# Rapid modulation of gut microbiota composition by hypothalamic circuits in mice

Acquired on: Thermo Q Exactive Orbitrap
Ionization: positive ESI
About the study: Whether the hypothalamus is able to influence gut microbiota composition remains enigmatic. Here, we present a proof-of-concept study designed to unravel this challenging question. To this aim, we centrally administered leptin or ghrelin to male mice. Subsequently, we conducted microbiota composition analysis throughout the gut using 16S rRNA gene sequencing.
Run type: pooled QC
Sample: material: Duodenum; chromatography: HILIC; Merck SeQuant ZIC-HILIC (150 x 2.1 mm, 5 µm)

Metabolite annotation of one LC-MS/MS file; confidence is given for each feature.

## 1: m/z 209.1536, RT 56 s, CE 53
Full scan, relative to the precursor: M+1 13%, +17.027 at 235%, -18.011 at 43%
53.039 142 = C4H5+; 55.055 364 = C4H7+; 59.037 159; 67.054 921 = C5H7+; 72.044 163; 79.054 660 = C6H7+; 81.070 1000 = C6H9+; 83.086 143 = C6H11+
91.054 293 = C7H7+; 92.004 324; 93.070 422 = C7H9+; 95.086 750 = C7H11+; 105.070 177 = C8H9+; 107.086 226 = C8H11+; 109.101 181 = C8H13+; 131.086 160 = C10H11+
173.133 241 = C13H17+; 209.154 495 = precursor
Best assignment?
Ion formula C13H21O2+; adduct and structure open. Confidence 1.00.

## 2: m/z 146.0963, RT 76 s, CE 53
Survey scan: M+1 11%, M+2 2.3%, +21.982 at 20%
62.929 154; 65.039 32 = C5H5+; 70.018 29; 91.054 39 = C7H7+; 105.071 67 = C8H9+; 117.057 78 = C8H7N+•; 118.065 130 = C8H8N+; 130.065 560 = C9H8N+
131.073 135 = C9H9N+•; 144.082 111; 146.097 1000 = precursor
What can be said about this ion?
Ion formula C10H12N+; adduct and structure open. Confidence 0.99.

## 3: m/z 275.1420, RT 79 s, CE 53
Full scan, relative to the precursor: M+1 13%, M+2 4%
55.055 74 = C4H7+; 58.065 461 = C3H8N+; 58.995 258 = C2H3S+; 65.039 171 = C5H5+; 82.065 145 = C5H8N+; 83.073 43; 86.097 247 = C5H12N+; 99.026 1000 = C5H7S+
116.053 160 = C5H10NS+; 172.079 80 = C8H14NOS+; 275.142 823 = precursor
Which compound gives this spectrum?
C12H23N2O3S+; most likely C12H22N2O3S as [M+H]+. No structure assigned. Class: Carboxylic acids and derivatives. Confidence 0.87.
Candidates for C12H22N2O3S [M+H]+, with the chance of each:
- 0.12 CCC(C)C(NC(=O)C1CSC(C)(C)N1)C(=O)O (in silico)
- 0.06 CC(C)CC(NC(=O)C1CSC(C)(C)N1)C(=O)O (in silico)
- 0.82 none of these

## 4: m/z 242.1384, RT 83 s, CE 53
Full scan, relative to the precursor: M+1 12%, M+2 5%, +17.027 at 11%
55.054 522 = C4H7+; 79.054 1000 = C6H7+; 81.070 598 = C6H9+; 92.003 499; 107.086 737 = C8H11+; 109.065 636 = C7H9O+; 121.101 917 = C9H13+; 149.096 729 = C10H13O+
167.107 706 = C10H15O2+; 201.945 603
Best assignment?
Ion formula C12H20NO4+; adduct and structure open. Class: Carboxylic acids and derivatives. Confidence 0.97.

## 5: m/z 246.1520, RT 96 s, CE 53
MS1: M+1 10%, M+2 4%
55.055 222 = C4H7+; 58.995 1000 = C2H3S+; 67.054 180 = C5H7+; 69.070 168 = C5H9+; 76.022 113 = C2H6NS+; 79.054 57 = C6H7+; 81.070 224 = C6H9+; 83.086 100 = C6H11+
85.011 390 = C4H5S+; 86.990 104 = C3H3OS+; 87.026 176 = C4H7S+; 102.037 171 = C4H8NS+; 102.055 85 = C4H8NO2+; 142.159 261 = C9H20N+; 200.146 93 = C11H22NS+; 205.064 317
229.126 348 = C12H21O2S+; 246.152 980 = precursor
Which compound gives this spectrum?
Ion formula C12H24NO2S+; adduct and structure open. Class: Carboxylic acids and derivatives. Confidence 0.95.

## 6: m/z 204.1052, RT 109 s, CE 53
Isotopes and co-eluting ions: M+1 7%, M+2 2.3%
53.940 101; 55.055 130 = C4H7+; 57.988 111; 58.995 1000 = C2H3S+; 81.070 123 = C6H9+; 86.990 140 = C3H3OS+; 92.001 360; 92.006 109
100.112 399 = C6H14N+; 115.058 126 = C6H11S+; 125.932 107; 158.101 182; 166.123 106; 187.079 334 = C9H15O2S+; 204.105 591 = precursor
What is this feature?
C9H18NO2S+; most likely C9H17NO2S as [M+H]+. No structure assigned. Class: Carboxylic acids and derivatives. Confidence 0.98.
Candidates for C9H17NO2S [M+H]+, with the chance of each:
- 0.28 2-pentyl-1,3-thiazolidine-4-carboxylic acid, CCCCCC1NC(C(=O)O)CS1
- 0.07 2-pentan-2-yl-1,3-thiazolidine-4-carboxylic acid, CCCC(C)C1NC(C(=O)O)CS1
- 0.65 none of these

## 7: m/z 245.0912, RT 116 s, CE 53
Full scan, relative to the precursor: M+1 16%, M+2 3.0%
58.995 48; 115.054 874 = C9H7+; 142.065 86 = C10H8N+; 170.060 1000 = C11H8NO+; 204.106 55; 213.124 45
Best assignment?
C13H13N2O3+; most likely C13H12N2O3 as [M+H]+. No structure assigned. Confidence 0.94.
Candidates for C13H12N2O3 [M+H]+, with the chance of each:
- 0.21 2-[3-(1H-indol-2-yl)prop-2-enoylamino]acetic acid, O=C(O)CNC(=O)C=Cc1cc2ccccc2[nH]1
- 0.18 Indolyl-3-acryloylglycine, O=C(O)CNC(=O)C=Cc1c[nH]c2ccccc12
- 0.61 none of these

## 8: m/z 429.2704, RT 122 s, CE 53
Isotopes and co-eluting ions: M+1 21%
55.055 34 = C4H7+; 58.065 135 = C3H8N+; 69.070 90 = C5H9+; 70.065 807 = C4H8N+; 72.081 34 = C4H10N+; 74.060 36 = C3H8NO+; 84.081 164 = C5H10N+; 98.060 42 = C5H8NO+
126.128 469 = C8H16N+; 171.113 165 = C8H15N2O2+; 183.149 262 = C10H19N2O+; 211.144 50 = C11H19N2O2+; 411.264 46; 429.271 1000 = precursor
What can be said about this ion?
Level 4: C20H36N4O6 | [M+H]+.
